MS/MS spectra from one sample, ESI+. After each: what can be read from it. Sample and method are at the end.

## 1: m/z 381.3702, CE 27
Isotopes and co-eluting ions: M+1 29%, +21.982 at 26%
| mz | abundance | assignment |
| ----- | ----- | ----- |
| 81.069 | 8 | C6H9+ |
| 83.085 | 7 | C6H11+ |
| 85.101 | 6 | C6H13+ |
| 93.069 | 1 | C7H9+ |
| 95.085 | 14 | C7H11+ |
| 97.101 | 11 | C7H13+ |
| 99.080 | 4 | C6H11O+ |
| 107.085 | 1 | C8H11+ |
| 109.101 | 10 | C8H13+ |
| 111.116 | 3 | C8H15+ |
| 113.095 | 8 | C7H13O+ |
| 121.100 | 3 | C9H13+ |
| 123.116 | 6 | C9H15+ |
| 127.111 | 3 | C8H15O+ |
| 135.116 | 4 | C10H15+ |
| 137.132 | 3 | C10H17+ |
| 141.126 | 2 | C9H17O+ |
| 149.131 | 2 | C11H17+ |
| 151.147 | 2 | C11H19+ |
| 163.147 | 1 | C12H19+ |
| 165.163 | 1 | C12H21+ |
| 179.178 | 1 | C13H23+ |
| 191.178 | 1 | C14H23+ |
| 205.194 | 1 | C15H25+ |
| 219.209 | 1 |  |
| 233.225 | 1 |  |
| 345.350 | 2 | C25H45+ (2 H2O lost) |
| 381.370 | 100 | C25H49O2+ (precursor) |
Annotation?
C25H49O2+; most likely C25H48O2 as [M+H]+. No structure assigned. Retention 8.9 min.

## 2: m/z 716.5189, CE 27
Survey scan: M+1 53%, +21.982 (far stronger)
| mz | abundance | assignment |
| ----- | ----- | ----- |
| 86.096 | 3 |  |
| 89.059 | 2 |  |
| 133.085 | 3 |  |
| 184.072 | 100 | C5H15NO4P+ |
| 282.277 | 2 |  |
Identity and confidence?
Composition C39H75NO8P+; not identified further. Class: Glycerophospholipids. Retention 9.9 min.

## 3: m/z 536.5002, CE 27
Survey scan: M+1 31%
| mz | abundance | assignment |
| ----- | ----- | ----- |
| 95.085 | 1 |  |
| 256.262 | 38 | C16H34NO+ |
| 274.272 | 1 |  |
| 307.261 | 17 | C20H35O2+ |
| 536.500 | 100 | C34H66NO3+ (precursor) |
Which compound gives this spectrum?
Composition C34H66NO3+; not identified further. Class: Fatty Acyls. Retention 8.9 min.
Possible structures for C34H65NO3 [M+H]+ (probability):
- CCCCCC=CCC=CCCCCCCCC(=O)OCCN(CCO)CCCCCCCCCCCC (in silico) (16%)
- none of these (84%)

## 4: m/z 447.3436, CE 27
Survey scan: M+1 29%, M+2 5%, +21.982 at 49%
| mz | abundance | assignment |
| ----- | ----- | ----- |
| 85.101 | 6 | C6H13+ |
| 149.022 | 100 | C8H5O3+ |
| 167.033 | 12 | C8H7O4+ |
| 361.023 | 3 |  |
What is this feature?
C28H47O4+; most likely C28H46O4 as [M+H]+. No structure assigned. Class: Benzene and substituted derivatives. Retention 9.9 min.
Possible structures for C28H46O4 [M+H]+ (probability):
- Didecyl phthalate, CCCCCCCCCCOC(=O)c1ccccc1C(=O)OCCCCCCCCCC (7%)
- bis(2-propylheptyl) benzene-1,2-dicarboxylate, CCCCCC(CCC)COC(=O)c1ccccc1C(=O)OCC(CCC)CCCCC (6%)
- none of these (87%)

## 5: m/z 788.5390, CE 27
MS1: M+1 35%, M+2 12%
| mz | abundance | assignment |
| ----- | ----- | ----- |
| 81.070 | 4 |  |
| 95.085 | 4 |  |
| 109.101 | 3 |  |
| 121.100 | 2 |  |
| 184.072 | 35 | C5H15NO4P+ |
| 185.075 | 2 |  |
| 263.235 | 5 | C18H31O+ |
| 337.271 | 3 |  |
| 599.499 | 100 | C39H67O4+ |
Which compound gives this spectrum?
Composition C42H79NO10P+; not identified further. Class: Glycerophospholipids. Retention 9.6 min.

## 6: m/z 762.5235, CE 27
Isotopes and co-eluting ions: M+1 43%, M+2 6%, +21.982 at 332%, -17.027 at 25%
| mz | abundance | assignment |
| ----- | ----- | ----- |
| 81.069 | 2 |  |
| 95.085 | 4 | C7H11+ |
| 107.085 | 2 |  |
| 109.100 | 2 |  |
| 121.100 | 3 |  |
| 184.072 | 13 |  |
| 239.235 | 3 |  |
| 335.256 | 3 |  |
| 573.484 | 100 | C37H65O4+ |
Identity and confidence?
[M+NH4]+ of PG 34:3, C40H73O10P (rule-based lipid annotation). Retention 9.6 min.

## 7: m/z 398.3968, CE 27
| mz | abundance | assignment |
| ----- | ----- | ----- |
| 81.070 | 2 |  |
| 83.085 | 2 |  |
| 95.085 | 4 |  |
| 97.101 | 3 |  |
| 109.101 | 4 |  |
| 113.096 | 2 |  |
| 149.022 | 3 |  |
| 381.370 | 100 | C25H49O2+ (NH3 lost) |
| 382.311 | 7 |  |
Which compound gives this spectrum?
Composition C25H52NO2+; not identified further. Retention 9.0 min.
Possible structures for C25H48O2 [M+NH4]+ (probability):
- CCC(=O)CCCCCCCCCCCCCCCCCCCCC(C)=O (in silico) (7%)
- 4,6-Pentacosanedione, CCCCCCCCCCCCCCCCCCCC(=O)CC(=O)CCC (6%)
- 6,8-Pentacosanedione, CCCCCCCCCCCCCCCCCC(=O)CC(=O)CCCCC (5%)
- none of these (82%)

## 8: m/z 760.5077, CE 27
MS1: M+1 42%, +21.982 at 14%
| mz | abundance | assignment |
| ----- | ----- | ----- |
| 81.070 | 5 | C6H9+ |
| 83.085 | 2 |  |
| 95.085 | 7 | C7H11+ |
| 97.101 | 2 |  |
| 109.101 | 5 | C8H13+ |
| 120.965 | 5 |  |
| 123.116 | 3 |  |
| 137.132 | 2 |  |
| 164.007 | 11 |  |
| 184.072 | 35 |  |
| 239.236 | 3 |  |
| 263.235 | 4 | C18H31O+ |
| 313.272 | 2 |  |
| 337.271 | 2 |  |
| 350.267 | 2 |  |
| 575.500 | 100 | C37H67O4+ |
| 597.484 | 4 |  |
| 601.514 | 2 |  |
| 619.466 | 15 | C34H68O7P+ |
| 619.526 | 5 | C39H71O5+ |
| 624.462 | 3 |  |
| 717.443 | 3 |  |
Identity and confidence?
phosphatidylserine; PS 34:2; C40H74NO10P; [M+H]+. Retention 10.1 min.

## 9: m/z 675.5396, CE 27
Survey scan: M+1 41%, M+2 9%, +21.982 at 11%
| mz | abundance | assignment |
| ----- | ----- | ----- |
| 86.096 | 2 |  |
| 184.072 | 100 | C5H15NO4P+ |
| 516.474 | 2 |  |
Identity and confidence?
SM 32:1;O2, C37H75N2O6P, [M+H]+; sphingomyelin by its class-specific fragments. Sum composition; the individual chains are not resolved. Retention 10.0 min.

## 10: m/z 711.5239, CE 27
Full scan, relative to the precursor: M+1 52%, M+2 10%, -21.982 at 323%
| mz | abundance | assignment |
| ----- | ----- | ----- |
| 79.057 | 3 |  |
| 79.060 | 2 |  |
| 151.047 | 1 | C5H8N2NaO2+ |
| 152.031 | 1 | C5H7NNaO3+ |
| 169.057 | 2 | C5H10N2NaO3+ |
| 412.243 | 1 | C23H35NNaO4+ |
| 429.269 | 14 |  |
| 431.284 | 1 |  |
| 564.471 | 2 |  |
| 565.455 | 1 |  |
| 583.465 | 1 |  |
| 666.503 | 1 |  |
| 694.497 | 5 | C41H69NNaO6+ (NH3 lost) |
| 711.524 | 100 | C41H72N2NaO6+ (precursor) |
Which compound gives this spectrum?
C41H72N2NaO6+; most likely C41H72N2O6 as [M+Na]+. No structure assigned. Class: Carboxylic acids and derivatives. Retention 9.8 min.
Possible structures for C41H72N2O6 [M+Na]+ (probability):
- CCCCCC=CCC=CC(CCCCCCC(=O)NC(CCC(N)=O)C(=O)O)OC(=O)CCCCCCCC=CCCCCCCCC (in silico) (18%)
- CCCCCCCCC=CCCCCCCCC(=O)OC(C)CCCC=CCC=CCCCCCCCC(=O)NC(CCC(N)=O)C(=O)O (in silico) (4%)
- none of these (78%)

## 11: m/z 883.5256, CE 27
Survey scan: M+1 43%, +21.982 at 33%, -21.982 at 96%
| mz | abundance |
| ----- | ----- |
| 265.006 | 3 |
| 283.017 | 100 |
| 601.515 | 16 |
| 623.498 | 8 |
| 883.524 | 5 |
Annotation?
C45H81NaO13P+; most likely C45H81O13P as [M+Na]+. No structure assigned. Class: Glycerophospholipids. Retention 10.2 min.

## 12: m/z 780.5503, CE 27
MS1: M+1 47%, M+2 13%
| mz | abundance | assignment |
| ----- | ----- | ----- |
| 86.096 | 3 |  |
| 184.072 | 100 | C5H15NO4P+ |
Best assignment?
[M+H]+ of PC 36:5, C44H78NO8P. This ion alone may not settle the call. Retention 10.0 min.

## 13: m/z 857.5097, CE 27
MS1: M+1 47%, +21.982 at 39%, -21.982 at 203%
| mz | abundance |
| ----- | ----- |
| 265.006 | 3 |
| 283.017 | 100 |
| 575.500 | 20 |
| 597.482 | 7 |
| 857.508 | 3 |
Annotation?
C43H79NaO13P+; most likely C43H79O13P as [M+Na]+. No structure assigned. Class: Glycerophospholipids. Retention 9.9 min.

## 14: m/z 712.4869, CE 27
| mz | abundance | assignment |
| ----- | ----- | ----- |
| 81.070 | 4 | C6H9+ |
| 83.085 | 2 |  |
| 93.069 | 3 |  |
| 95.085 | 5 | C7H11+ |
| 107.085 | 2 |  |
| 109.100 | 3 |  |
| 121.100 | 7 | C9H13+ |
| 123.116 | 3 |  |
| 135.116 | 5 | C10H15+ |
| 149.131 | 3 |  |
| 169.057 | 4 |  |
| 219.209 | 2 |  |
| 237.219 | 3 |  |
| 261.219 | 2 |  |
| 429.269 | 10 |  |
| 430.272 | 14 | C22H41NO5P+ |
| 565.478 | 4 |  |
| 571.468 | 100 | C37H63O4+ |
| 597.484 | 3 |  |
| 695.500 | 10 |  |
Identity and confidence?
C39H71NO8P+; most likely C39H70NO8P as [M+H]+. No structure assigned. Class: Glycerophospholipids. Retention 9.8 min.

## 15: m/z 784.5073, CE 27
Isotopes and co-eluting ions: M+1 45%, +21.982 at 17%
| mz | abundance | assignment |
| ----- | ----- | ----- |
| 81.070 | 8 | C6H9+ |
| 86.096 | 3 |  |
| 95.085 | 8 | C7H11+ |
| 109.101 | 5 | C8H13+ |
| 121.100 | 4 |  |
| 123.116 | 4 |  |
| 133.100 | 2 |  |
| 135.116 | 2 |  |
| 149.131 | 2 |  |
| 163.147 | 2 |  |
| 184.072 | 91 |  |
| 185.076 | 2 |  |
| 245.225 | 2 |  |
| 263.235 | 8 | C18H31O+ |
| 319.261 | 3 |  |
| 337.271 | 6 | C21H37O3+ |
| 350.267 | 4 | C21H36NO3+ |
| 599.499 | 100 | C39H67O4+ |
Identity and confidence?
[M+H]+ of PS 36:4, C42H74NO10P (rule-based lipid annotation). Retention 9.5 min.

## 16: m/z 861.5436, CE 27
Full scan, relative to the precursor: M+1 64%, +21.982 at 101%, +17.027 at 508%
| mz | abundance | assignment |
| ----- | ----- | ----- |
| 81.069 | 7 | C6H9+ |
| 83.085 | 3 |  |
| 85.100 | 2 |  |
| 93.070 | 4 |  |
| 95.085 | 8 | C7H11+ |
| 97.101 | 4 |  |
| 107.085 | 3 |  |
| 109.101 | 5 | C8H13+ |
| 121.101 | 6 | C9H13+ |
| 123.116 | 4 |  |
| 135.116 | 4 |  |
| 147.116 | 2 |  |
| 149.131 | 2 |  |
| 261.219 | 4 |  |
| 267.266 | 3 |  |
| 601.515 | 100 | C39H69O4+ |
| 620.471 | 3 |  |
| 744.461 | 2 |  |
What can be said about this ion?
C45H82O13P+; most likely C45H81O13P as [M+H]+. No structure assigned. Class: Glycerophospholipids. Retention 10.2 min.

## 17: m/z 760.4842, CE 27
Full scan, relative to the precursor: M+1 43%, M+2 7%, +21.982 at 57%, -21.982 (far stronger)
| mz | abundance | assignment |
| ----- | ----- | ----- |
| 120.965 | 33 |  |
| 145.997 | 2 |  |
| 164.007 | 71 | C2H8NNaO4P+ |
| 184.072 | 23 |  |
| 437.203 | 4 |  |
| 439.219 | 3 |  |
| 597.484 | 32 |  |
| 619.466 | 100 | C39H64NaO4+ |
| 637.476 | 4 |  |
| 717.442 | 20 | C39H67NaO8P+ (C2H5N lost) |
| 760.483 | 10 | C41H72NNaO8P+ (precursor) |
Which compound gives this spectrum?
Composition C41H72NNaO8P+; not identified further. Class: Glycerophospholipids. Retention 9.8 min.

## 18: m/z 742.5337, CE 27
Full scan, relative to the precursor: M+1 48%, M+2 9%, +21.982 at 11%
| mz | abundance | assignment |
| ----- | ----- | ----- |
| 86.096 | 3 |  |
| 184.072 | 100 | C5H15NO4P+ |
| 601.506 | 6 |  |
What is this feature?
[M+H]+ of PE 36:3, C41H76NO8P. Retention 10.3 min.

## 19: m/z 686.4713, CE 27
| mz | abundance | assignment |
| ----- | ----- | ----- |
| 81.069 | 2 |  |
| 95.085 | 6 | C7H11+ |
| 97.100 | 2 |  |
| 107.085 | 2 |  |
| 109.100 | 2 |  |
| 121.100 | 3 |  |
| 123.116 | 2 |  |
| 135.116 | 3 |  |
| 151.047 | 3 |  |
| 169.057 | 4 |  |
| 184.072 | 2 |  |
| 211.204 | 5 | C14H27O+ |
| 429.270 | 8 |  |
| 430.272 | 12 | C22H41NO5P+ |
| 539.460 | 5 |  |
| 545.453 | 100 | C35H61O4+ |
| 558.453 | 2 |  |
| 641.492 | 2 |  |
| 669.484 | 10 |  |
What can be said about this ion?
Level 3: PE 32:3 | C37H68NO8P | [M+H]+. Retention 9.7 min.

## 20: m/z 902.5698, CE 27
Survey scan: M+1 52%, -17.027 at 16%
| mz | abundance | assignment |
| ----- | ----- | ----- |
| 81.069 | 4 | C6H9+ |
| 83.085 | 3 |  |
| 85.100 | 2 |  |
| 91.053 | 5 | C7H7+ |
| 93.069 | 5 | C7H9+ |
| 95.085 | 6 | C7H11+ |
| 97.100 | 3 |  |
| 105.069 | 3 |  |
| 107.085 | 3 |  |
| 109.100 | 4 | C8H13+ |
| 111.116 | 2 |  |
| 117.069 | 4 |  |
| 119.085 | 4 | C9H11+ |
| 123.116 | 3 |  |
| 131.085 | 6 | C10H11+ |
| 133.100 | 3 |  |
| 145.100 | 5 | C11H13+ |
| 148.845 | 4 |  |
| 159.116 | 4 | C12H15+ |
| 201.163 | 5 | C15H21+ |
| 267.208 | 2 |  |
| 267.265 | 3 |  |
| 341.303 | 69 | C21H41O3+ |
| 395.312 | 6 | C24H43O4+ |
| 599.498 | 5 |  |
| 603.530 | 4 |  |
| 625.515 | 100 |  |
| 639.452 | 2 |  |
Identity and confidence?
Level 3: PI 38:5 | C47H81O13P | [M+NH4]+. Retention 10.1 min.

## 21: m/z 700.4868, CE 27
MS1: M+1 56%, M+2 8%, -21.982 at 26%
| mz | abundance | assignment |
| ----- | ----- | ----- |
| 81.069 | 4 |  |
| 95.085 | 6 | C7H11+ |
| 107.085 | 2 |  |
| 109.101 | 4 | C8H13+ |
| 119.085 | 3 |  |
| 121.101 | 3 |  |
| 123.116 | 2 |  |
| 135.116 | 2 |  |
| 184.072 | 12 | C5H15NO4P+ |
| 185.075 | 2 |  |
| 225.220 | 4 | C15H29O+ |
| 256.262 | 8 | C16H34NO+ |
| 304.262 | 2 |  |
| 517.466 | 2 |  |
| 559.468 | 100 | C36H63O4+ |
| 641.458 | 2 |  |
What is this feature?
Composition C38H71NO8P+; not identified further. Class: Glycerophospholipids. Retention 10.0 min.

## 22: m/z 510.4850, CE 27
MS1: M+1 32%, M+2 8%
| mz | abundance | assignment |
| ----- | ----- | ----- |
| 88.075 | 1 |  |
| 112.039 | 1 |  |
| 199.168 | 1 | C12H23O2+ |
| 228.231 | 23 | C14H30NO+ |
| 254.246 | 5 | C16H32NO+ |
| 255.944 | 1 |  |
| 256.262 | 4 | C16H34NO+ |
| 281.246 | 3 | C18H33O2+ |
| 282.276 | 1 |  |
| 283.261 | 4 | C18H35O2+ |
| 284.293 | 1 | C18H38NO+ |
| 309.277 | 17 | C20H37O2+ |
| 338.340 | 1 | C22H44NO+ |
| 384.053 | 1 |  |
| 403.365 | 1 |  |
| 409.112 | 1 |  |
| 510.485 | 100 | C32H64NO3+ (precursor) |
Which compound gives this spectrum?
Composition C32H64NO3+; not identified further. Retention 8.9 min.

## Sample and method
Sample origin: Helicoverpa armigera
Mass spectrometer: Thermo Fusion Tribrid Orbitrap
Material: whole larvae
Medium: artificial diet
Time: mid response (12-24 h)
Method: positive mode
Treatment: artificial diet (control)
Sample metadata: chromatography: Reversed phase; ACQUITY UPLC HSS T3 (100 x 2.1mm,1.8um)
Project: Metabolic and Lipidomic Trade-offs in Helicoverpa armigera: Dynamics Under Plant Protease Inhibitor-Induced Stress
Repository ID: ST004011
